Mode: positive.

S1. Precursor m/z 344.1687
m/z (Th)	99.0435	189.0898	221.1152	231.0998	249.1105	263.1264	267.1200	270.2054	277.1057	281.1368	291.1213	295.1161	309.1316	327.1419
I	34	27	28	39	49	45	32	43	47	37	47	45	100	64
Ion formula C16H26NO7+; adduct and structure open. Confidence 1.00. Eluted at 5.0 min.
Annotated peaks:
- m/z 327.1419 C16H23O7+
- m/z 309.1316 C16H21O6+
- m/z 295.1161 C15H19O6+
- m/z 291.1213 C16H19O5+
- m/z 281.1368 C15H21O5+
- m/z 277.1057 C15H17O5+
- m/z 263.1264 C15H19O4+
- m/z 249.1105 C14H17O4+
- m/z 231.0998 C14H15O3+
- m/z 221.1152 C13H17O3+
- m/z 189.0898 C12H13O2+
- m/z 99.0435 C5H7O2+

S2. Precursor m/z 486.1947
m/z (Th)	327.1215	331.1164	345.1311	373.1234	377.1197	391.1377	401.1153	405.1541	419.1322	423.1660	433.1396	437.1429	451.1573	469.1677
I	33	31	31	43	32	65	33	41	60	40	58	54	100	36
Ion formula C22H32NO11+; adduct and structure open. Confidence 1.00. Eluted at 5.0 min.
Annotated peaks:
- m/z 469.1677 C22H29O11+
- m/z 451.1573 C22H27O10+
- m/z 437.1429 C21H25O10+
- m/z 419.1322 C21H23O9+
- m/z 391.1377 C20H23O8+
- m/z 345.1311 C19H21O6+
- m/z 327.1215 C19H19O5+

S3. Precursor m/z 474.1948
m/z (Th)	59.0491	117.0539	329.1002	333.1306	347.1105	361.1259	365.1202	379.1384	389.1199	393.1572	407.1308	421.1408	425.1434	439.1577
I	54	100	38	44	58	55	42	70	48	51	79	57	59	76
Ion formula C21H32NO11+; adduct and structure open. Confidence 0.95. Eluted at 5.0 min.
Annotated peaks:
- m/z 439.1577 C21H27O10+
- m/z 407.1308 C20H23O9+
- m/z 389.1199 C20H21O8+
- m/z 365.1202 C18H21O8+
- m/z 361.1259 C19H21O7+
- m/z 347.1105 C18H19O7+
- m/z 333.1306 C18H21O6+
- m/z 329.1002 C18H17O6+
- m/z 117.0539 C5H9O3+
- m/z 59.0491 C3H7O+

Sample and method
Source given for the study: environmental samples
Method: laboratory 30
Material: algae extract 5% in marine DOM
Extract: PPL solid-phase extraction
Data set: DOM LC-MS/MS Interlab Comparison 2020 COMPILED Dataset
